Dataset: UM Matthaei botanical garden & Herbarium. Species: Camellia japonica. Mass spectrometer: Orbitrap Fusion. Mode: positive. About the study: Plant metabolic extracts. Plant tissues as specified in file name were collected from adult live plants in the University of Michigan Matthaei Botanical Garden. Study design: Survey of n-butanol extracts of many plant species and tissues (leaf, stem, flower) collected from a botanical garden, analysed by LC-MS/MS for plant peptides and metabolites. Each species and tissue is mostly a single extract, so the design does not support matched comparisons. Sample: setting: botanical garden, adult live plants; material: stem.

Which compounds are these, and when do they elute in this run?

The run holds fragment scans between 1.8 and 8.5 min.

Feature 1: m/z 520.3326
87.0448/7.3 = C4H7O2+; 89.0601/100.0 = C4H9O2+; 131.0704/4.2 = C6H11O3+; 133.0858/81.3 = C6H13O3+; 152.9775/2.1; 175.0959/2.1 = C8H15O4+; 177.1118/23.7 = C8H17O4+; 283.1736/2.6; 503.3083/9.6 = C22H47O12+ (loss of NH3); 504.9082/2.1
Identity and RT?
undecaethylene glycol, C22H46O12, [M+NH4]+, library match (level 2). SMILES OCCOCCOCCOCCOCCOCCOCCOCCOCCOCCOCCO. Observed at 4.1 min.

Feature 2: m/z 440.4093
62.0607/5.7 = C2H8NO+; 102.0916/2.9 = C5H12NO+; 123.1166/2.0; 184.1693/1.2; 283.2625/16.7 = C18H35O2+; 300.2891/11.8 = C18H38NO2+; 340.3202/59.1 = C21H42NO2+; 366.3355/0.9; 384.3470/2.5 = C23H46NO3+ (loss of C4H8); 440.4088/100.0 = C27H54NO3+ (precursor)
Annotation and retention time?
Likely formula C27H53NO3 ([M+H]+, ion C27H54NO3+). Observed at 7.5 min.
Chance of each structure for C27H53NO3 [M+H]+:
CCCCCCCCCCCCCCCC(=O)OCCN1C(C)(C)CC(O)CC1(C)C (in silico) (20%)
none of these (80%)

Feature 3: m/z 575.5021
57.0705/23.1 = C4H9+; 67.0548/20.3 = C5H7+; 69.0704/14.9 = C5H9+; 71.0860/18.5 = C5H11+; 81.0703/36.1 = C6H9+; 83.0859/18.1 = C6H11+; 95.0857/35.7 = C7H11+; 97.1014/16.5 = C7H13+; 109.1013/19.4 = C8H13+; 575.5012/100.0 = C37H67O4+ (precursor)
Annotation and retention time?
Likely formula C37H68O5 ([M+H-H2O]+, ion C37H67O4+). Observed at 7.7 min.

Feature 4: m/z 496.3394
60.0814/2.7; 86.0967/9.1 = C5H12N+; 104.1072/71.4 = C5H14NO+; 184.0730/100.0 = C5H15NO4P+; 189.0630/2.2; 255.7202/2.3; 313.2724/2.5; 350.3839/2.5; 478.3254/9.3; 496.3384/25.5 = C24H51NO7P+ (precursor)
Which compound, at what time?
Fragments are those of a lysophosphatidylcholine. Mass fits LPC 16:0, C24H50NO7P, as [M+H]+. Observed at 7.0 min.

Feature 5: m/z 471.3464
95.0859/9.7 = C7H11+; 175.1481/7.2 = C13H19+; 201.1646/4.6 = C15H21+; 203.1424/30.7 = C14H19O+; 203.1793/8.2 = C15H23+; 217.1569/4.9; 393.3163/11.3 = C28H41O+ (loss of C2H6O3); 421.3091/5.6 = C29H41O2+ (loss of CH6O2); 435.2911/9.2; 471.3463/100.0 = C30H47O4+ (precursor)
What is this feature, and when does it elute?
Likely formula C30H46O4 ([M+H]+, ion C30H47O4+). Observed at 7.2 min.
Chance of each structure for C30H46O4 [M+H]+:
COC(=O)C1CCC2(C)CCC3(C)C(=CC(=O)C4C5(C)CCC(O)C(C)(C)C5CCC43C)C2C1 (20%)
COC(=O)C1(C)CCC2(C)CCC3(C)C(=CC(=O)C4C5(C)CCC(O)C(C)C5CCC43C)C2C1 (16%)
COC(=O)C12CCC3(C)C(CCC4C5(C)CCC(O)C(C)C5CCC43C)C1=C(C(C)C)C(=O)C2 (15%)
COC(=O)C12CCC3C(C(=O)C=C4C3(C)CCC3C4(C)CCC(O)C3(C)C)C1CC(C)(C)CC2 (11%)
enoxolone, CC1(C(=O)O)CCC2(C)CCC3(C)C(=CC(=O)C4C5(C)CCC(O)C(C)(C)C5CCC43C)C2C1 (7%)
none of these (31%)

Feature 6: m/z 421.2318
95.0858/1.2; 131.0844/1.1; 141.0885/1.3 = C6H14NaO2+; 146.9816/19.4 = C2H5NaO4P+; 203.0435/4.9; 221.0541/6.9 = C6H15NaO5P+; 238.9395/1.1; 321.1430/30.9 = C12H27NaO6P+; 341.2664/2.0 = C18H38NaO4+ (loss of HPO3); 421.2316/100.0 = C18H39NaO7P+ (precursor)
Annotation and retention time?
Likely formula C18H39O7P ([M+Na]+, ion C18H39NaO7P+). Class: Organic phosphoric acids and derivatives. Observed at 8.2 min.
Chance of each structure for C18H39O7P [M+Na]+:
Tri(butoxyethyl)phosphate, CCCCOCCOP(=O)(OCCOCCCC)OCCOCCCC (17%)
none of these (83%)

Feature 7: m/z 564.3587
87.0444/9.5 = C4H7O2+; 89.0601/100.0 = C4H9O2+; 107.0704/4.0; 131.0704/4.4 = C6H11O3+; 133.0858/87.5 = C6H13O3+; 175.0962/3.5 = C8H15O4+; 177.1118/26.9 = C8H17O4+; 221.1379/4.1 = C10H21O5+; 283.1762/2.3; 547.3325/8.9 = C24H51O13+ (loss of NH3)
What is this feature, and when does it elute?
C24H50O13, seen as [M+NH4]+. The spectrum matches dodecaethylene glycol, OCCOCCOCCOCCOCCOCCOCCOCCOCCOCCOCCOCCO (MSI level 2). Observed at 4.2 min.

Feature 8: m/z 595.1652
325.0699/88.2 = C18H13O6+; 337.0696/49.3 = C19H13O6+; 355.0803/42.9 = C19H15O7+; 379.0804/93.7; 409.0906/78.0; 421.0907/53.7; 427.1016/67.4 = C22H19O9+; 439.1020/59.9; 457.1123/100.0 = C23H21O10+; 481.1114/45.2 = C25H21O10+
Annotation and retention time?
[M+H]+, C27H30O15, O=c1cc(-c2ccc(O)cc2)oc2c(C3OC(CO)C(O)C(O)C3O)c(O)c(C3OC(CO)C(O)C(O)C3O)c(O)c12, Vicenin 2 [level 2]. Observed at 3.8 min.

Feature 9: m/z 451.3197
95.0858/38.8 = C7H11+; 187.1478/22.4 = C14H19+; 203.1427/96.6 = C14H19O+; 215.1427/12.9 = C15H19O+; 251.1788/16.7 = C19H23+; 373.2894/12.7 = C28H37+ (loss of C2H6O3); 391.2986/31.1 = C28H39O+ (loss of C2H4O2); 419.2935/24.0 = C29H39O2+ (loss of CH4O); 433.3093/25.0 = C30H41O2+ (loss of H2O); 451.3199/100.0 = C30H43O3+ (precursor)
Identity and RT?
Ion formula C30H43O3+; adduct and structure open. May be an in-source fragment. Observed at 6.4 min.

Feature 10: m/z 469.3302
95.0857/65.2 = C7H11+; 175.1478/11.4 = C13H19+; 187.1476/16.6 = C14H19+; 203.1426/68.2 = C14H19O+; 217.1582/19.0 = C15H21O+; 391.2983/22.9 = C28H39O+ (loss of C2H6O3); 409.3098/16.3 = C28H41O2+ (loss of C2H4O2); 419.2923/18.6; 451.3208/35.6 = C30H43O3+ (loss of H2O); 469.3311/100.0 = C30H45O4+ (precursor)
Identity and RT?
Ion formula C30H45O4+; adduct and structure open. Observed at 6.5 min.
